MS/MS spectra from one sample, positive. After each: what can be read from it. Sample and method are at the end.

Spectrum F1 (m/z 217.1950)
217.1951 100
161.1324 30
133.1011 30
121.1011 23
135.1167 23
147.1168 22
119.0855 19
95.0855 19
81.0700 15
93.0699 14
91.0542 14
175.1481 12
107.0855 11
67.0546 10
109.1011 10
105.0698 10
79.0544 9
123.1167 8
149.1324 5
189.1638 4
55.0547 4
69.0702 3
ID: Ion formula C16H25+; adduct and structure open. RT 5.1 min.
Peak assignments: 55.0547 C4H7+; 67.0546 C5H7+; 69.0702 C5H9+; 79.0544 C6H7+; 81.0700 C6H9+; 91.0542 C7H7+; 93.0699 C7H9+; 95.0855 C7H11+; 105.0698 C8H9+; 107.0855 C8H11+; 109.1011 C8H13+; 119.0855 C9H11+ loss of C7H14; 123.1167 C9H15+ loss of C7H10; 149.1324 C11H17+ loss of C5H8; 161.1324 C12H17+ loss of C4H8; 175.1481 C13H19+ loss of C3H6; 189.1638 C14H21+ loss of C2H4; 217.1951 C16H25+ precursor

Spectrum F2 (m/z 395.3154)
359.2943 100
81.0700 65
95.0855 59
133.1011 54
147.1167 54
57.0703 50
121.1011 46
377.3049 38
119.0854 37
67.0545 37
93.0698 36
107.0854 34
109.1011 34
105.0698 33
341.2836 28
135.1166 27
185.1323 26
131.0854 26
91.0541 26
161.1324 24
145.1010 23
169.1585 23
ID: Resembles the [M+H-H2O]+ spectrum of FA 18:2;O3 (m/z 311.2217); the precursor differs by +C6H12. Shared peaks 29, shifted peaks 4. That gives C24H43O4+. Suggests C6H12 more (longer chain). The formula is firmer than the structure. RT 5.1 min.
Peak assignments: 67.0545 C5H7+; 81.0700 C6H9+; 91.0541 C7H7+; 93.0698 C7H9+; 95.0855 C7H11+; 105.0698 C8H9+; 107.0854 C8H11+; 109.1011 C8H13+; 119.0854 C9H11+; 131.0854 C10H11+; 145.1010 C11H13+; 161.1324 C12H17+; 341.2836 C24H37O+ loss of 3 H2O; 359.2943 C24H39O2+ loss of 2 H2O; 377.3049 C24H41O3+ loss of H2O

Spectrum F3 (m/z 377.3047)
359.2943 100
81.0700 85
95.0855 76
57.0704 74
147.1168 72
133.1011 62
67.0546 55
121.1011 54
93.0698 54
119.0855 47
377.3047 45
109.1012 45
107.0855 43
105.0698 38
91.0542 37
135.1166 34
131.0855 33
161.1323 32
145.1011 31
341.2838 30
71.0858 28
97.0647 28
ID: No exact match. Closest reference: FA 18:2;O3 ([M+H-2H2O]+ 293.2111), shifted by +84.0939 (+C6H12). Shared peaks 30, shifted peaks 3. Ion formula C24H41O3+. Most simply C6H12 more (longer chain), position undetermined. The formula is firmer than the structure. Possibly an in-source product of F2. RT 5.1 min.
Peak assignments: 67.0546 C5H7+; 81.0700 C6H9+; 91.0542 C7H7+; 93.0698 C7H9+; 95.0855 C7H11+; 97.0647 C6H9O+; 105.0698 C8H9+; 107.0855 C8H11+; 109.1012 C8H13+; 119.0855 C9H11+; 131.0855 C10H11+; 145.1011 C11H13+; 161.1323 C12H17+; 341.2838 C24H37O+ loss of 2 H2O; 359.2943 C24H39O2+ loss of H2O; 377.3047 C24H41O3+ precursor

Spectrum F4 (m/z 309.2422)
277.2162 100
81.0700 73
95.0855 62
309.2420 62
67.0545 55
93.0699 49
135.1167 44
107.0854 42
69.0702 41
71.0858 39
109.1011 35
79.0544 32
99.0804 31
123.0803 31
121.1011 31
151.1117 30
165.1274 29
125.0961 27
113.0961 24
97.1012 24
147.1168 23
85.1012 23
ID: Ion formula C19H33O3+; adduct and structure open. Class: Fatty Acyls. Possibly formed in the source. RT 5.1 min.
Peak assignments: 67.0545 C5H7+; 69.0702 C5H9+; 71.0858 C5H11+; 79.0544 C6H7+; 81.0700 C6H9+; 85.1012 C6H13+; 93.0699 C7H9+; 95.0855 C7H11+; 97.1012 C7H13+; 99.0804 C6H11O+; 107.0854 C8H11+; 109.1011 C8H13+; 113.0961 C7H13O+; 123.0803 C8H11O+; 125.0961 C8H13O+; 151.1117 C10H15O+; 165.1274 C11H17O+; 277.2162 C18H29O2+ loss of CH4O; 309.2420 C19H33O3+ precursor

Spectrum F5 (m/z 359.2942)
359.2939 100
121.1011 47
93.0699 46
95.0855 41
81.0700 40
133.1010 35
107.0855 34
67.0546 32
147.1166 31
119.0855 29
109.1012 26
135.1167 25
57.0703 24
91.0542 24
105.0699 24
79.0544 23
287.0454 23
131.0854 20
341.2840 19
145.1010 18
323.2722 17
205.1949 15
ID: Ion formula C24H39O2+; adduct and structure open. May be an in-source fragment of F2. RT 5.1 min.
Peak assignments: 57.0703 C4H9+; 67.0546 C5H7+; 79.0544 C6H7+; 81.0700 C6H9+; 91.0542 C7H7+; 93.0699 C7H9+; 95.0855 C7H11+; 105.0699 C8H9+; 107.0855 C8H11+; 109.1012 C8H13+; 119.0855 C9H11+; 131.0854 C10H11+; 145.1010 C11H13+; 205.1949 C15H25+; 341.2840 C24H37O+ loss of H2O; 359.2939 C24H39O2+ precursor

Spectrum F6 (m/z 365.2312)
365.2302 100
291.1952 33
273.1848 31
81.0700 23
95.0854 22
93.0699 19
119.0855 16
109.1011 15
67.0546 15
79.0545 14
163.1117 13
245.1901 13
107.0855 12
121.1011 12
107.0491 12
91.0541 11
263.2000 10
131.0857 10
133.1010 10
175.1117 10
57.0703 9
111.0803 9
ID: Ion formula probably C21H33O5+. RT 5.2 min.
Peak assignments: 57.0703 C4H9+; 67.0546 C5H7+; 79.0545 C6H7+; 81.0700 C6H9+; 91.0541 C7H7+; 93.0699 C7H9+; 95.0854 C7H11+; 107.0491 C7H7O+; 107.0855 C8H11+; 109.1011 C8H13+; 111.0803 C7H11O+; 119.0855 C9H11+; 131.0857 C10H11+; 163.1117 C11H15O+; 175.1117 C12H15O+; 245.1901 C17H25O+; 263.2000 C17H27O2+; 273.1848 C18H25O2+ loss of C3H8O3; 291.1952 C18H27O3+ loss of C3H6O2; 365.2302 C21H33O5+ precursor

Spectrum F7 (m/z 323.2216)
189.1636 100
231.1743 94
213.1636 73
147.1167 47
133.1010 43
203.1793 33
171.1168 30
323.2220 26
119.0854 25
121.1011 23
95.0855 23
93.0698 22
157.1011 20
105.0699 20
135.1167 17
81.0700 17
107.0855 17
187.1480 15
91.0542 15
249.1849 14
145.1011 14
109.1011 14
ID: Ion formula C19H31O4+; adduct and structure open. RT 5.2 min.
Peak assignments: 81.0700 C6H9+; 91.0542 C7H7+; 93.0698 C7H9+; 95.0855 C7H11+; 105.0699 C8H9+; 107.0855 C8H11+; 109.1011 C8H13+; 119.0854 C9H11+; 145.1011 C11H13+; 157.1011 C12H13+; 171.1168 C13H15+; 187.1480 C14H19+; 189.1636 C14H21+; 203.1793 C15H23+; 213.1636 C16H21+; 231.1743 C16H23O+ loss of C3H8O3; 249.1849 C16H25O2+ loss of C3H6O2; 323.2220 C19H31O4+ precursor

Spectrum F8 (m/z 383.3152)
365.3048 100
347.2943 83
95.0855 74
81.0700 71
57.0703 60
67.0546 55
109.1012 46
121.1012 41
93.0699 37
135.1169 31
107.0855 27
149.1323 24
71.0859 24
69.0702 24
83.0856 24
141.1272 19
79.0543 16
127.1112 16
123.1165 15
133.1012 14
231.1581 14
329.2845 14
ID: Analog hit: FA 18:1;O2 | [M+H]+ | delta +68.0626 | +C5H8. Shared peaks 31, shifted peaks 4. That gives C23H42O4 ([M+H]+). The link is tentative. RT 5.2 min.
Peak assignments: 57.0703 C4H9+; 67.0546 C5H7+; 69.0702 C5H9+; 71.0859 C5H11+; 79.0543 C6H7+; 81.0700 C6H9+; 83.0856 C6H11+; 93.0699 C7H9+; 95.0855 C7H11+; 107.0855 C8H11+; 109.1012 C8H13+; 123.1165 C9H15+; 149.1323 C11H17+; 329.2845 C23H37O+ loss of 3 H2O; 347.2943 C23H39O2+ loss of 2 H2O

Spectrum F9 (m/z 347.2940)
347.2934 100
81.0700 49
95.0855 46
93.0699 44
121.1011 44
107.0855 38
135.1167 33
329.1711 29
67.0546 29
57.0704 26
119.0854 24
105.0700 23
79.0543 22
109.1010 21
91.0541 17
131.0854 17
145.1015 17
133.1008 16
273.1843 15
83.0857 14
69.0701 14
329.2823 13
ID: Ion formula C23H39O2+; adduct and structure open. RT 5.2 min.
Peak assignments: 57.0704 C4H9+; 67.0546 C5H7+; 69.0701 C5H9+; 79.0543 C6H7+; 81.0700 C6H9+; 83.0857 C6H11+; 91.0541 C7H7+; 93.0699 C7H9+; 95.0855 C7H11+; 105.0700 C8H9+; 107.0855 C8H11+; 109.1010 C8H13+; 119.0854 C9H11+; 131.0854 C10H11+; 145.1015 C11H13+; 347.2934 C23H39O2+ precursor

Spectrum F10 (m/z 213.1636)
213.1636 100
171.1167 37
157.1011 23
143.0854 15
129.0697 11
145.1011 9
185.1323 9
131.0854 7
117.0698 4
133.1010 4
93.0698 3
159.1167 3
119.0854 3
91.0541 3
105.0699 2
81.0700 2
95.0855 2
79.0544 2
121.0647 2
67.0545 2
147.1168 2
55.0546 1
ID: Ion formula C16H21+; adduct and structure open. RT 5.3 min.
Peak assignments: 67.0545 C5H7+; 79.0544 C6H7+; 81.0700 C6H9+; 91.0541 C7H7+; 93.0698 C7H9+; 95.0855 C7H11+; 105.0699 C8H9+; 117.0698 C9H9+ loss of C7H12; 119.0854 C9H11+ loss of C7H10; 129.0697 C10H9+ loss of C6H12; 131.0854 C10H11+ loss of C6H10; 143.0854 C11H11+ loss of C5H10; 145.1011 C11H13+ loss of C5H8; 157.1011 C12H13+ loss of C4H8; 159.1167 C12H15+ loss of C4H6; 171.1167 C13H15+ loss of C3H6; 185.1323 C14H17+ loss of C2H4; 213.1636 C16H21+ precursor

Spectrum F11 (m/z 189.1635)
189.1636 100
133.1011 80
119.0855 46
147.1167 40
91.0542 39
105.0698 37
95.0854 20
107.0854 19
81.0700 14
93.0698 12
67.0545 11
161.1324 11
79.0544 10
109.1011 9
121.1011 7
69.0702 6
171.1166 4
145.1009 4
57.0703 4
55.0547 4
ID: Ion formula C14H21+; adduct and structure open. RT 5.3 min.
Peak assignments: 55.0547 C4H7+; 57.0703 C4H9+; 67.0545 C5H7+; 69.0702 C5H9+; 79.0544 C6H7+; 81.0700 C6H9+; 91.0542 C7H7+ loss of C7H14; 93.0698 C7H9+ loss of C7H12; 95.0854 C7H11+ loss of C7H10; 105.0698 C8H9+ loss of C6H12; 107.0854 C8H11+ loss of C6H10; 109.1011 C8H13+ loss of C6H8; 119.0855 C9H11+ loss of C5H10; 145.1009 C11H13+ loss of C3H8; 161.1324 C12H17+ loss of C2H4; 189.1636 C14H21+ precursor

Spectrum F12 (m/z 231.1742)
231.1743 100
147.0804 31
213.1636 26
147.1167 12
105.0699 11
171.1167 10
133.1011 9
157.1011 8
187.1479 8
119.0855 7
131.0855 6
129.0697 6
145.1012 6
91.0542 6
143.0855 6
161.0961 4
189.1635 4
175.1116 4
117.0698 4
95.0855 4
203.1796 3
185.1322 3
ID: Ion formula C16H23O+; adduct and structure open. RT 5.3 min.
Peak assignments: 91.0542 C7H7+; 95.0855 C7H11+; 105.0699 C8H9+; 117.0698 C9H9+; 119.0855 C9H11+; 129.0697 C10H9+; 131.0855 C10H11+; 143.0855 C11H11+ loss of C5H12O; 145.1012 C11H13+ loss of C5H10O; 147.0804 C10H11O+ loss of C6H12; 157.1011 C12H13+ loss of C4H10O; 161.0961 C11H13O+ loss of C5H10; 171.1167 C13H15+ loss of C3H8O; 175.1116 C12H15O+ loss of C4H8; 185.1322 C14H17+ loss of C2H6O; 187.1479 C14H19+ loss of C2H4O; 189.1635 C14H21+ loss of C2H2O; 203.1796 C15H23+ loss of CO; 213.1636 C16H21+ loss of H2O; 231.1743 C16H23O+ precursor

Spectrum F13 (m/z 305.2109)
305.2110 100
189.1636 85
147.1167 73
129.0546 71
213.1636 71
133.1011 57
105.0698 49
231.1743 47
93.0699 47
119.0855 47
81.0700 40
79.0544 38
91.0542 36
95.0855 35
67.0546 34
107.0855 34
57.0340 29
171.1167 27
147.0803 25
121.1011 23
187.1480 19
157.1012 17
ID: Ion formula C19H29O3+; adduct and structure open. RT 5.3 min.
Peak assignments: 57.0340 C3H5O+; 67.0546 C5H7+; 79.0544 C6H7+; 81.0700 C6H9+; 91.0542 C7H7+; 93.0699 C7H9+; 95.0855 C7H11+; 105.0698 C8H9+; 107.0855 C8H11+; 119.0855 C9H11+; 129.0546 C6H9O3+; 147.0803 C10H11O+; 157.1012 C12H13+; 171.1167 C13H15+; 187.1480 C14H19+; 189.1636 C14H21+; 213.1636 C16H21+ loss of C3H8O3; 231.1743 C16H23O+ loss of C3H6O2; 305.2110 C19H29O3+ precursor

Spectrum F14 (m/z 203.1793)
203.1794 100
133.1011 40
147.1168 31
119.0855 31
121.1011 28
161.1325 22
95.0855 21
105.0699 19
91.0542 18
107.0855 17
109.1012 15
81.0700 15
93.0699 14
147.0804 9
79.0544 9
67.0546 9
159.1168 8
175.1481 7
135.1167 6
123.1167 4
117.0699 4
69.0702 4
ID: Ion formula C15H23+; adduct and structure open. RT 5.3 min.
Peak assignments: 67.0546 C5H7+; 69.0702 C5H9+; 79.0544 C6H7+; 81.0700 C6H9+; 91.0542 C7H7+; 93.0699 C7H9+; 95.0855 C7H11+; 105.0699 C8H9+ loss of C7H14; 107.0855 C8H11+ loss of C7H12; 109.1012 C8H13+ loss of C7H10; 117.0699 C9H9+ loss of C6H14; 119.0855 C9H11+ loss of C6H12; 123.1167 C9H15+ loss of C6H8; 159.1168 C12H15+ loss of C3H8; 161.1325 C12H17+ loss of C3H6; 175.1481 C13H19+ loss of C2H4; 203.1794 C15H23+ precursor

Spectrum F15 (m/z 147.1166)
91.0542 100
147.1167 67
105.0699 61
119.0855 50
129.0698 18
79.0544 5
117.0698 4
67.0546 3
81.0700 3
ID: Ion formula C11H15+; adduct and structure open. RT 5.3 min.
Peak assignments: 79.0544 C6H7+ loss of C5H8; 91.0542 C7H7+ loss of C4H8; 105.0699 C8H9+ loss of C3H6; 117.0698 C9H9+ loss of C2H6; 119.0855 C9H11+ loss of C2H4

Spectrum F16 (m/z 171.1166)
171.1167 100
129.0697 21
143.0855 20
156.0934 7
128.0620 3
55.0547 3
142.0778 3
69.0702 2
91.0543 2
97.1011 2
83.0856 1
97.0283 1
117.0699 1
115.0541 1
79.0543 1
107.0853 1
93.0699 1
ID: Ion formula C13H15+; adduct and structure open. RT 5.3 min.
Peak assignments: 55.0547 C4H7+; 69.0702 C5H9+; 83.0856 C6H11+ loss of C7H4; 91.0543 C7H7+ loss of C6H8; 117.0699 C9H9+ loss of C4H6; 128.0620 C10H8+•; 129.0697 C10H9+ loss of C3H6; 142.0778 C11H10+•; 143.0855 C11H11+ loss of C2H4; 156.0934 C12H12+•; 171.1167 C13H15+ precursor

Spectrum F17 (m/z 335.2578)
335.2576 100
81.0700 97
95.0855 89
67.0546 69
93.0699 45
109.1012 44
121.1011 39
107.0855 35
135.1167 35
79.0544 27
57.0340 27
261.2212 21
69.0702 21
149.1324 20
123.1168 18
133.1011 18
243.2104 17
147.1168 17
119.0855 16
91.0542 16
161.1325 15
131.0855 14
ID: Ion formula C21H35O3+; adduct and structure open. RT 5.3 min.
Peak assignments: 57.0340 C3H5O+; 67.0546 C5H7+; 69.0702 C5H9+; 79.0544 C6H7+; 81.0700 C6H9+; 91.0542 C7H7+; 93.0699 C7H9+; 95.0855 C7H11+; 107.0855 C8H11+; 109.1012 C8H13+; 119.0855 C9H11+; 123.1168 C9H15+; 131.0855 C10H11+; 149.1324 C11H17+; 161.1325 C12H17+; 243.2104 C18H27+ loss of C3H8O3; 261.2212 C18H29O+ loss of C3H6O2; 335.2576 C21H35O3+ precursor

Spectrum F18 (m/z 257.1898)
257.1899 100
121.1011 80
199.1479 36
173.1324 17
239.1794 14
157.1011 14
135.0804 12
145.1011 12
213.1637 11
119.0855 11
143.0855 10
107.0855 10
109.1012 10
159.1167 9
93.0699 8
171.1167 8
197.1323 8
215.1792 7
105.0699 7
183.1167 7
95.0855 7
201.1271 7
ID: Ion formula C18H25O+; adduct and structure open. Class: Prenol lipids. RT 5.3 min.
Peak assignments: 93.0699 C7H9+; 95.0855 C7H11+; 105.0699 C8H9+; 107.0855 C8H11+; 109.1012 C8H13+; 119.0855 C9H11+; 135.0804 C9H11O+; 143.0855 C11H11+; 145.1011 C11H13+; 157.1011 C12H13+; 159.1167 C12H15+ loss of C6H10O; 171.1167 C13H15+ loss of C5H10O; 173.1324 C13H17+ loss of C5H8O; 183.1167 C14H15+ loss of C4H10O; 197.1323 C15H17+ loss of C3H8O; 199.1479 C15H19+ loss of C3H6O; 201.1271 C14H17O+ loss of C4H8; 213.1637 C16H21+ loss of C2H4O; 215.1792 C16H23+ loss of C2H2O; 239.1794 C18H23+ loss of H2O; 257.1899 C18H25O+ precursor

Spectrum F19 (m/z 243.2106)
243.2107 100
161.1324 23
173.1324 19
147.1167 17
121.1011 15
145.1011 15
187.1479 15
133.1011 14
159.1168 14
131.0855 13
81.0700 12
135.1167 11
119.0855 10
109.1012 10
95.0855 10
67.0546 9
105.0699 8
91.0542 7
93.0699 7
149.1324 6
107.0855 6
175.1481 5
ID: Ion formula C18H27+; adduct and structure open. RT 5.3 min.
Peak assignments: 67.0546 C5H7+; 81.0700 C6H9+; 91.0542 C7H7+; 93.0699 C7H9+; 95.0855 C7H11+; 105.0699 C8H9+; 107.0855 C8H11+; 109.1012 C8H13+; 119.0855 C9H11+; 131.0855 C10H11+; 145.1011 C11H13+ loss of C7H14; 149.1324 C11H17+ loss of C7H10; 159.1168 C12H15+ loss of C6H12; 161.1324 C12H17+ loss of C6H10; 173.1324 C13H17+ loss of C5H10; 175.1481 C13H19+ loss of C5H8; 187.1479 C14H19+ loss of C4H8; 243.2107 C18H27+ precursor

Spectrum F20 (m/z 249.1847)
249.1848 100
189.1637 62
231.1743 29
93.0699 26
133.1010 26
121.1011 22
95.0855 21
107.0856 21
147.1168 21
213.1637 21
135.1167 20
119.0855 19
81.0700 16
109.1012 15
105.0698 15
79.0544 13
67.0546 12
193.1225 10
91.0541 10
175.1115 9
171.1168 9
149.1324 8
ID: Ion formula C16H25O2+; adduct and structure open. RT 5.3 min.
Peak assignments: 67.0546 C5H7+; 79.0544 C6H7+; 81.0700 C6H9+; 91.0541 C7H7+; 93.0699 C7H9+; 95.0855 C7H11+; 105.0698 C8H9+; 107.0856 C8H11+; 109.1012 C8H13+; 119.0855 C9H11+; 149.1324 C11H17+; 171.1168 C13H15+ loss of C3H10O2; 175.1115 C12H15O+ loss of C4H10O; 189.1637 C14H21+ loss of C2H4O2; 193.1225 C12H17O2+ loss of C4H8; 213.1637 C16H21+ loss of 2 H2O; 231.1743 C16H23O+ loss of H2O; 249.1848 C16H25O2+ precursor

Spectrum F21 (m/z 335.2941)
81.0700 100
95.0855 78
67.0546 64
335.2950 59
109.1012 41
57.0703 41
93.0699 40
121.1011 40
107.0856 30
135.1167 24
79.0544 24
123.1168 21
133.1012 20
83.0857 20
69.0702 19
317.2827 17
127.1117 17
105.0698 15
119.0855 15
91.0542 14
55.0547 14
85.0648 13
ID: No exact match. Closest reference: FA 18:2;O ([M+H-H2O]+ 279.2319), shifted by +56.0626 (+C4H8). 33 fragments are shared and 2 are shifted. That gives C22H39O2+. Probably C4H8 more (longer chain); the site is not known. The formula is firmer than the structure. RT 5.4 min.
Peak assignments: 55.0547 C4H7+; 57.0703 C4H9+; 67.0546 C5H7+; 69.0702 C5H9+; 79.0544 C6H7+; 81.0700 C6H9+; 83.0857 C6H11+; 85.0648 C5H9O+; 91.0542 C7H7+; 93.0699 C7H9+; 95.0855 C7H11+; 105.0698 C8H9+; 107.0856 C8H11+; 109.1012 C8H13+; 119.0855 C9H11+; 123.1168 C9H15+; 127.1117 C8H15O+; 335.2950 C22H39O2+ precursor

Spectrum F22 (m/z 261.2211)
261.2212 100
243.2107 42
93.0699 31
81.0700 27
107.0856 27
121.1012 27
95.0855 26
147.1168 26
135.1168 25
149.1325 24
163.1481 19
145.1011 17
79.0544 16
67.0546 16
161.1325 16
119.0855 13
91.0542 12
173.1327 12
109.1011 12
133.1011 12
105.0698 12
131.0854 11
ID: Ion formula C18H29O+; adduct and structure open. Class: Fatty Acyls. RT 5.4 min.
Peak assignments: 67.0546 C5H7+; 79.0544 C6H7+; 81.0700 C6H9+; 91.0542 C7H7+; 93.0699 C7H9+; 95.0855 C7H11+; 105.0698 C8H9+; 107.0856 C8H11+; 109.1011 C8H13+; 119.0855 C9H11+; 131.0854 C10H11+; 145.1011 C11H13+; 149.1325 C11H17+; 161.1325 C12H17+; 163.1481 C12H19+ loss of C6H10O; 173.1327 C13H17+ loss of C5H12O; 243.2107 C18H27+ loss of H2O; 261.2212 C18H29O+ precursor

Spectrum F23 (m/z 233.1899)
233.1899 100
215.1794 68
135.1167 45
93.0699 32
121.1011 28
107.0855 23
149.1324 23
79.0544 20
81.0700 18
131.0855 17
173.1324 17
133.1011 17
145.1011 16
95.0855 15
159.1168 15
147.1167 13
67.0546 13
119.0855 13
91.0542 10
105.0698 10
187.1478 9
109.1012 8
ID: Ion formula C16H25O+; adduct and structure open. RT 5.4 min.
Peak assignments: 67.0546 C5H7+; 79.0544 C6H7+; 81.0700 C6H9+; 91.0542 C7H7+; 93.0699 C7H9+; 95.0855 C7H11+; 105.0698 C8H9+; 107.0855 C8H11+; 109.1012 C8H13+; 119.0855 C9H11+; 131.0855 C10H11+; 145.1011 C11H13+ loss of C5H12O; 149.1324 C11H17+ loss of C5H8O; 159.1168 C12H15+ loss of C4H10O; 173.1324 C13H17+ loss of C3H8O; 187.1478 C14H19+ loss of C2H6O; 215.1794 C16H23+ loss of H2O; 233.1899 C16H25O+ precursor

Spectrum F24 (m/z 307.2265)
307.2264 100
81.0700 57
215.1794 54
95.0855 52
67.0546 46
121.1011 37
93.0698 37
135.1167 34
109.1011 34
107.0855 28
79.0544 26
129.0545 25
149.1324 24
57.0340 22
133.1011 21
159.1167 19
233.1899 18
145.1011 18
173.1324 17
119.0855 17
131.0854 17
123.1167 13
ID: Ion formula C19H31O3+; adduct and structure open. RT 5.5 min.
Peak assignments: 57.0340 C3H5O+; 67.0546 C5H7+; 79.0544 C6H7+; 81.0700 C6H9+; 93.0698 C7H9+; 95.0855 C7H11+; 107.0855 C8H11+; 109.1011 C8H13+; 119.0855 C9H11+; 123.1167 C9H15+; 129.0545 C6H9O3+; 131.0854 C10H11+; 145.1011 C11H13+; 149.1324 C11H17+; 159.1167 C12H15+; 173.1324 C13H17+; 215.1794 C16H23+ loss of C3H8O3; 233.1899 C16H25O+ loss of C3H6O2; 307.2264 C19H31O3+ precursor

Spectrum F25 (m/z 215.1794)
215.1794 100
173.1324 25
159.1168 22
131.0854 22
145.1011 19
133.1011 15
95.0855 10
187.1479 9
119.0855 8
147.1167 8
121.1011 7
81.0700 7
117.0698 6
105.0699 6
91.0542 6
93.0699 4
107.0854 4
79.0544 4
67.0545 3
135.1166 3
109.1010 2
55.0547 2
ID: Ion formula C16H23+; adduct and structure open. RT 5.5 min.
Peak assignments: 55.0547 C4H7+; 67.0545 C5H7+; 79.0544 C6H7+; 81.0700 C6H9+; 91.0542 C7H7+; 93.0699 C7H9+; 95.0855 C7H11+; 105.0699 C8H9+; 107.0854 C8H11+; 109.1010 C8H13+; 117.0698 C9H9+ loss of C7H14; 119.0855 C9H11+ loss of C7H12; 131.0854 C10H11+ loss of C6H12; 145.1011 C11H13+ loss of C5H10; 159.1168 C12H15+ loss of C4H8; 173.1324 C13H17+ loss of C3H6; 187.1479 C14H19+ loss of C2H4; 215.1794 C16H23+ precursor

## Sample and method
Source given for the study: environmental samples
MS platform: Q Exactive
Preparation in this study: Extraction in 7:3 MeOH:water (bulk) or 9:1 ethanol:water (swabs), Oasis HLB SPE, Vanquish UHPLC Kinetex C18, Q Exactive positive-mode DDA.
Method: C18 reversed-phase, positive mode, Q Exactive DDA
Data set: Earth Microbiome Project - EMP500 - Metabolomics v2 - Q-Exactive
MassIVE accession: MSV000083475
